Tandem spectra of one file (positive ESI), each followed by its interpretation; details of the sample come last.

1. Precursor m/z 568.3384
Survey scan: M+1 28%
86.097 4 [C5H12N+], 104.107 10 [C5H14NO+], 184.073 100 [C5H15NO4P+],
550.328 3, 568.338 6 [precursor]
ID: [M+H]+ of LPC 22:6, C30H50NO7P (rule-based lipid annotation). Elutes at 2.2 min. Energy setting: 25.

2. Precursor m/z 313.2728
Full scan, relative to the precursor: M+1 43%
81.070 3 [C6H9+], 83.086 3 [C6H11+], 85.102 5 [C6H13+],
95.086 5 [C7H11+], 97.101 2 [C7H13+], 109.101 3 [C8H13+],
111.117 1 [C8H15+], 123.117 2 [C9H15+], 137.132 1 [C10H17+],
239.236 2 [C16H31O+ (loss of C3H6O2)], 257.247 1, 313.273 100 [precursor]
ID: Composition C19H37O3+; not identified further. Possibly formed in the source. Elutes at 2.2 min. Energy setting: 25.

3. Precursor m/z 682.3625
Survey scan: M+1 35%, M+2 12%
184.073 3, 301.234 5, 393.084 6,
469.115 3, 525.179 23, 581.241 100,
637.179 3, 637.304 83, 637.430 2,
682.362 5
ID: No annotation. Elutes at 2.2 min. Energy setting: 25.

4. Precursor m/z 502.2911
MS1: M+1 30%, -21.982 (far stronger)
95.086 2, 104.107 5 [C5H14NO+], 119.085 3,
120.966 5, 133.101 8 [C10H13+], 164.008 2,
200.201 6 [C12H26NO+], 203.179 4, 339.288 12 [C19H40NaO3+],
361.273 28 [C21H38NaO3+], 441.237 18 [C21H39NaO6P+ (loss of C2H7NO)], 443.252 9 [C21H41NaO6P+ (loss of C2H5NO)],
459.247 100 [C21H41NaO7P+ (loss of C2H5N)], 502.291 20 [precursor]
ID: Ion formula probably C23H46NNaO7P+. Elutes at 2.2 min. Energy setting: 25.

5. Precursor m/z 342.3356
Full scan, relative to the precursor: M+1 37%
283.262 100 [C18H35O2+ (loss of C3H9N)], 286.309 2, 342.335 52 [precursor]
ID: Composition C21H44NO2+; not identified further. Likely class: Organonitrogen compounds. Elutes at 2.2 min. Energy setting: 25.

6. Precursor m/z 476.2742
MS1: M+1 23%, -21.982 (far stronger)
120.966 4, 145.998 2 [C2H6NNaO3P+], 195.003 3 [C3H9NaO6P+],
313.273 12, 415.221 19 [C19H37NaO6P+ (loss of C2H7NO)], 433.232 100 [C19H39NaO7P+ (loss of C2H5N)],
476.274 19 [precursor]
ID: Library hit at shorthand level: LPE 16:0 | C21H44NO7P | [M+Na]+. Elutes at 2.2 min. Energy setting: 25.

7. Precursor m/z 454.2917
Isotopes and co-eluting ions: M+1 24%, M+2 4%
155.010 4, 216.063 2, 282.278 6 [C18H36NO+],
313.273 100, 393.240 3
ID: Level 3: LPE 16:0 | C21H44NO7P | [M+H]+. Elutes at 2.2 min. Energy setting: 25.

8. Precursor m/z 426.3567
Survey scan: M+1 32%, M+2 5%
85.029 54 [C4H5O2+], 144.101 2, 247.241 1,
265.252 3, 269.175 1, 283.190 1,
367.284 5 [C22H39O4+ (loss of C3H9N)], 426.357 100 [precursor]
ID: Composition C25H48NO4+; not identified further. Elutes at 2.2 min. Energy setting: 25.

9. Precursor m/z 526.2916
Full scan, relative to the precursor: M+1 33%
79.055 5 [C6H7+], 81.070 5 [C6H9+], 89.060 58,
91.054 6 [C7H7+], 93.070 7 [C7H9+], 95.086 4 [C7H11+],
104.107 4, 119.085 5 [C9H11+], 131.085 5 [C10H11+],
133.086 67, 177.112 22, 283.174 4,
327.200 48, 385.273 100
ID: Fragments are those of a lysophosphatidylethanolamine. Mass fits LPE 22:6, C27H44NO7P, as [M+H]+. Elutes at 2.2 min. Energy setting: 25.

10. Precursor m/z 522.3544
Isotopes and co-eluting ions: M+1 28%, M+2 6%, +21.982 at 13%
86.097 5 [C5H12N+], 104.107 59 [C5H14NO+], 184.073 100 [C5H15NO4P+],
258.109 2, 339.288 3, 504.344 11 [C26H51NO6P+ (loss of H2O)],
522.354 35 [precursor]
ID: LPC 18:1, C26H52NO7P, [M+H]+; lysophosphatidylcholine by its class-specific fragments. Elutes at 2.2 min. Energy setting: 25.

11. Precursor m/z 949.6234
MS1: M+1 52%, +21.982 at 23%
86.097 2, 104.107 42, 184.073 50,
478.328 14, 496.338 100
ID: Unknown. Elutes at 2.2 min. Energy setting: 25.

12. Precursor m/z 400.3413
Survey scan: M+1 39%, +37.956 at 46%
85.029 100 [C4H5O2+], 100.090 3, 144.102 3,
171.138 3, 200.200 4, 227.201 2,
228.067 4, 229.058 8, 239.236 4,
256.263 5 [C16H34NO+], 301.231 3, 338.340 23,
341.268 19 [C20H37O4+ (loss of C3H9N)], 382.366 2
ID: CAR 16:0, C23H45NO4, [M+H]+; acylcarnitine by its class-specific fragments. Elutes at 2.3 min. Energy setting: 25.

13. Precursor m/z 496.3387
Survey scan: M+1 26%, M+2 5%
86.097 6 [C5H12N+], 104.107 75 [C5H14NO+], 184.073 100 [C5H15NO4P+],
258.110 2, 313.272 4, 478.328 15 [C24H49NO6P+ (loss of H2O)],
496.339 46 [precursor]
ID: Lipid: LPC 16:0 (C24H50NO7P, [M+H]+). Co-elutes with scan 11, which gives this ion as a fragment: possibly formed in the source. Elutes at 2.3 min. Energy setting: 25.

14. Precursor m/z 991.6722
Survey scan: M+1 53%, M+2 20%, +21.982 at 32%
86.097 3, 104.107 51 [C5H14NO+], 184.073 51 [C5H15NO4P+],
478.328 14 [C24H49NO6P+], 496.339 100, 510.354 3,
991.673 8 [precursor]
ID: Composition C48H101N2O14P2+; not identified further. Elutes at 2.3 min. Energy setting: 25.

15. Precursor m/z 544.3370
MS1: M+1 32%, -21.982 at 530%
86.097 12 [C5H12N+], 104.107 60 [C5H14NO+], 146.981 13 [C2H5NaO4P+],
184.073 100, 339.288 7, 485.263 75 [C23H43NaO7P+ (loss of C3H9N)],
526.326 3, 544.337 29 [precursor]
ID: Composition C26H52NNaO7P+; not identified further. Elutes at 2.3 min. Energy setting: 25.

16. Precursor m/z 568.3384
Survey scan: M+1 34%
86.097 5 [C5H12N+], 104.107 10 [C5H14NO+], 184.073 100 [C5H15NO4P+],
550.329 2, 568.339 6 [precursor]
ID: lysophosphatidylcholine; LPC 22:6; C30H50NO7P; [M+H]+. Elutes at 2.3 min. Energy setting: 25.

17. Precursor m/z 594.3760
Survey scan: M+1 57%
86.097 4, 104.107 6 [C5H14NO+], 184.073 100 [C5H15NO4P+],
301.216 2, 453.320 3, 535.277 3,
594.373 12 [precursor]
ID: Lipid PC 21:1;O (C29H56NO9P, [M+H]+), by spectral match. Sum composition; the individual chains are not resolved. Elutes at 2.3 min. Energy setting: 25.

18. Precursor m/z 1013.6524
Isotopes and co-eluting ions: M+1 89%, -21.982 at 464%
86.097 8 [C5H12N+], 104.107 100 [C5H14NO+], 146.981 4,
184.073 7, 459.247 63, 473.261 3,
474.271 3, 475.218 3, 518.320 76,
518.409 3, 532.333 4, 533.339 4,
534.283 6, 1013.655 7 [precursor]
ID: Composition C48H100N2NaO14P2+; not identified further. Elutes at 2.3 min. Energy setting: 25.

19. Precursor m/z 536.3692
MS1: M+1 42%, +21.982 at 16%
86.097 6 [C5H12N+], 104.107 50 [C5H14NO+], 184.073 100 [C5H15NO4P+],
477.222 5, 518.359 8 [C27H53NO6P+ (loss of H2O)], 536.372 23 [precursor]
ID: Lipid: LPC 19:1 (C27H54NO7P, [M+H]+). Elutes at 2.3 min. Energy setting: 25.

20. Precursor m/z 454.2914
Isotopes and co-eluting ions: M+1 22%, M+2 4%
155.010 6 [C3H8O5P+], 216.063 3, 282.279 6 [C18H36NO+],
313.272 100, 393.239 3
ID: Fragments are those of a lysophosphatidylethanolamine. Mass fits LPE 16:0, C21H44NO7P, as [M+H]+. Elutes at 2.3 min. Energy setting: 25.

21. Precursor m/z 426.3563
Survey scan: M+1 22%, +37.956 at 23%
85.029 55 [C4H5O2+], 95.086 1, 120.081 1,
144.102 2, 166.086 3 [C9H12NO2+], 247.241 2,
265.251 3, 283.190 1, 367.283 5,
426.356 100 [precursor]
ID: Composition C25H48NO4+; not identified further. Elutes at 2.3 min. Energy setting: 25.

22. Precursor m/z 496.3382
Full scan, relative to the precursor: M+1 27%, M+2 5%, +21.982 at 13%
86.097 5 [C5H12N+], 104.107 73 [C5H14NO+], 184.073 100 [C5H15NO4P+],
313.272 3, 478.328 14 [C24H49NO6P+ (loss of H2O)], 496.339 44 [precursor]
ID: Fragments are those of a lysophosphatidylcholine. Mass fits LPC 16:0, C24H50NO7P, as [M+H]+. Elutes at 2.4 min. Energy setting: 25.

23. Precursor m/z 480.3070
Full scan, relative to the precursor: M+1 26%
104.107 4, 155.011 5 [C3H8O5P+], 216.063 2,
265.253 3, 308.294 7, 339.288 100,
462.297 3
ID: lysophosphatidylethanolamine; LPE 18:1; C23H46NO7P; [M+H]+. Double-bond position and branching are not determined. Elutes at 2.4 min. Energy setting: 25.

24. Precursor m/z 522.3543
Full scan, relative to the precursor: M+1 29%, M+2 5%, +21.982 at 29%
86.097 5 [C5H12N+], 104.107 52 [C5H14NO+], 184.073 100 [C5H15NO4P+],
504.343 9, 522.354 27 [precursor]
ID: Fragments are those of a lysophosphatidylcholine. Mass fits LPC 18:1, C26H52NO7P, as [M+H]+. Elutes at 2.4 min. Energy setting: 25.

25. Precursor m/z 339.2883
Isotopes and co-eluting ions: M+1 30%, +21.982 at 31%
81.070 7 [C6H9+], 83.086 7 [C6H11+], 93.070 2 [C7H9+],
95.086 8 [C7H11+], 97.101 6 [C7H13+], 107.086 2 [C8H11+],
109.101 5 [C8H13+], 111.117 3 [C8H15+], 121.101 5 [C9H13+],
123.117 2 [C9H15+], 135.116 4 [C10H15+], 149.132 2 [C11H17+],
265.252 2 [C18H33O+ (loss of C3H6O2)], 339.288 100 [precursor]
ID: Composition C21H39O3+; not identified further. Possibly formed in the source. Elutes at 2.4 min. Energy setting: 25.

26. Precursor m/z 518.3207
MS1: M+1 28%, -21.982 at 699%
86.097 10 [C5H12N+], 104.107 79 [C5H14NO+], 146.981 11 [C2H5NaO4P+],
184.073 3, 313.272 7, 459.247 100,
518.320 29 [precursor]
ID: [M+Na]+ of LPC 16:0, C24H50NO7P; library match, given at the level the spectrum supports. Elutes at 2.4 min. Energy setting: 25.

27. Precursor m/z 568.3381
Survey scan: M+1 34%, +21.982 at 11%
86.097 4 [C5H12N+], 104.107 10 [C5H14NO+], 184.073 100 [C5H15NO4P+],
550.328 2, 568.339 6 [precursor]
ID: lysophosphatidylcholine; LPC 22:6; C30H50NO7P; [M+H]+. Elutes at 2.4 min. Energy setting: 25.

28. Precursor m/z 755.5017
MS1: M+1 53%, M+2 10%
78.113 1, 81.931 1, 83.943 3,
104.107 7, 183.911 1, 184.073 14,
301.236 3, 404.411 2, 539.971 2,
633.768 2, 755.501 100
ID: Not annotated. Elutes at 2.4 min. Energy setting: 25.

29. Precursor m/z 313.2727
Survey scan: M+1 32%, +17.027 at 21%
81.070 4 [C6H9+], 83.086 4 [C6H11+], 85.102 5 [C6H13+],
95.086 7 [C7H11+], 97.101 3 [C7H13+], 109.101 4 [C8H13+],
123.117 2 [C9H15+], 135.116 1 [C10H15+], 137.132 1 [C10H17+],
239.235 2, 257.247 2, 271.226 1,
301.223 1, 313.272 100 [precursor]
ID: Composition C19H37O3+; not identified further. Possibly formed in the source. Elutes at 2.4 min. Energy setting: 25.

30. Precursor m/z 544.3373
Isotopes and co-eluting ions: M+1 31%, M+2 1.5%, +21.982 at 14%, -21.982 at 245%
86.097 9 [C5H12N+], 104.107 30 [C5H14NO+], 146.981 9 [C2H5NaO4P+],
184.073 100, 339.288 5 [C19H40NaO3+], 485.263 35 [C23H43NaO7P+ (loss of C3H9N)],
526.329 2, 544.337 17 [precursor]
ID: Composition C26H52NNaO7P+; not identified further. Elutes at 2.4 min. Energy setting: 25.

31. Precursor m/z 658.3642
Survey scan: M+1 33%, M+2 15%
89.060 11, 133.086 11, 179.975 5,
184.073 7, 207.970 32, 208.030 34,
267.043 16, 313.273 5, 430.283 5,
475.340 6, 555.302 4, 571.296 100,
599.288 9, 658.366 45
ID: No confident match or formula. Elutes at 2.4 min. Energy setting: 25.

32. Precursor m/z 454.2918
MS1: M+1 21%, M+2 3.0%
155.010 4 [C3H8O5P+], 216.063 2, 282.278 6,
313.273 100, 393.240 5 [C19H38O6P+ (loss of C2H7NO)]
ID: lysophosphatidylethanolamine; LPE 16:0; C21H44NO7P; [M+H]+. Elutes at 2.5 min. Energy setting: 25.

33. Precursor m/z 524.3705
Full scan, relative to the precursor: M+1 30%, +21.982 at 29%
86.097 3, 104.107 5 [C5H14NO+], 184.073 100 [C5H15NO4P+],
506.356 3, 524.366 7 [precursor]
ID: Level 3: LPC 18:0 | C26H54NO7P | [M+H]+. The spectrum gives chain length, not branching or attachment site. Elutes at 2.5 min. Energy setting: 25.

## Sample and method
Instrument: Thermo Q Exactive Plus Orbitrap
This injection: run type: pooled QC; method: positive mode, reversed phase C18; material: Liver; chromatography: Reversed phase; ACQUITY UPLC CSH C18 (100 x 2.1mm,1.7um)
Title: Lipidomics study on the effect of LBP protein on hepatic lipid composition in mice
